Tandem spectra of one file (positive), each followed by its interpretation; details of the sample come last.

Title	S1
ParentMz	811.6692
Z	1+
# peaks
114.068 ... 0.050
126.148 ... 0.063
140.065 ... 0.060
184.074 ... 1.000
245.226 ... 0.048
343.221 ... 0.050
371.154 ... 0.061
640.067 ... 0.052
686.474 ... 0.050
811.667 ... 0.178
sphingomyelin; SM 42:3;O2; C47H91N2O6P; [M+H]+. tR 318 s.
Peak assignments: m/z 245.226 C18H29+; m/z 811.667 precursor

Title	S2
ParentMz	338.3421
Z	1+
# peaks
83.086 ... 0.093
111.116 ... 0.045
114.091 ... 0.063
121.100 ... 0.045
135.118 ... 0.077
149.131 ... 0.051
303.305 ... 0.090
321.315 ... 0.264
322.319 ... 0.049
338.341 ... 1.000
Ion formula C22H44NO+; adduct and structure open. Class: Fatty Acyls. tR 355 s.
Peak assignments: m/z 83.086 C6H11+; m/z 111.116 C8H15+; m/z 114.091 C6H12NO+; m/z 121.100 C9H13+; m/z 135.118 C10H15+; m/z 149.131 C11H17+; m/z 303.305 C22H39+ loss of H2O + NH3; m/z 321.315 C22H41O+ loss of NH3; m/z 338.341 precursor

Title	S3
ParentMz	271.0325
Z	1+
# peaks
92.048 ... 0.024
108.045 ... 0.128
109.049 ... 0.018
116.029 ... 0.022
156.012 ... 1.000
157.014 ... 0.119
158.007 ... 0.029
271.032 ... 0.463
Putatively sulfamethizole (C9H10N4O2S2, [M+H]+): Cc1nnc(NS(=O)(=O)c2ccc(N)cc2)s1. tR 148 s.
Peak assignments: m/z 92.048 C6H6N+; m/z 108.045 C6H6NO+; m/z 156.012 C6H6NO2S+; m/z 158.007 C6H8NS2+; m/z 271.032 precursor

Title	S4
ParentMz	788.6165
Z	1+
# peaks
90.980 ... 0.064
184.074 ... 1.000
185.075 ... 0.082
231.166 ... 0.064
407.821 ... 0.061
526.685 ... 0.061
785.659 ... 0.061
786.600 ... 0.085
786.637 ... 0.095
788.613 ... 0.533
Level 3: PC 36:1 | C44H86NO8P | [M+H]+. tR 361 s.

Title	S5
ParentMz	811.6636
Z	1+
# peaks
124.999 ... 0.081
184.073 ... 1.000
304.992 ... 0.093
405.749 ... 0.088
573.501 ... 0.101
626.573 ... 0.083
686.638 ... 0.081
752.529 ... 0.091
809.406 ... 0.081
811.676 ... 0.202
[M+H]+ of SM 42:3;O2, C47H91N2O6P (rule-based lipid annotation). tR 362 s.

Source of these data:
Instrument: maXis
Run type: blank
Title: DrugMetabolism
Keywords: fecal, urine, skin, healthy subjects, drug metabolism
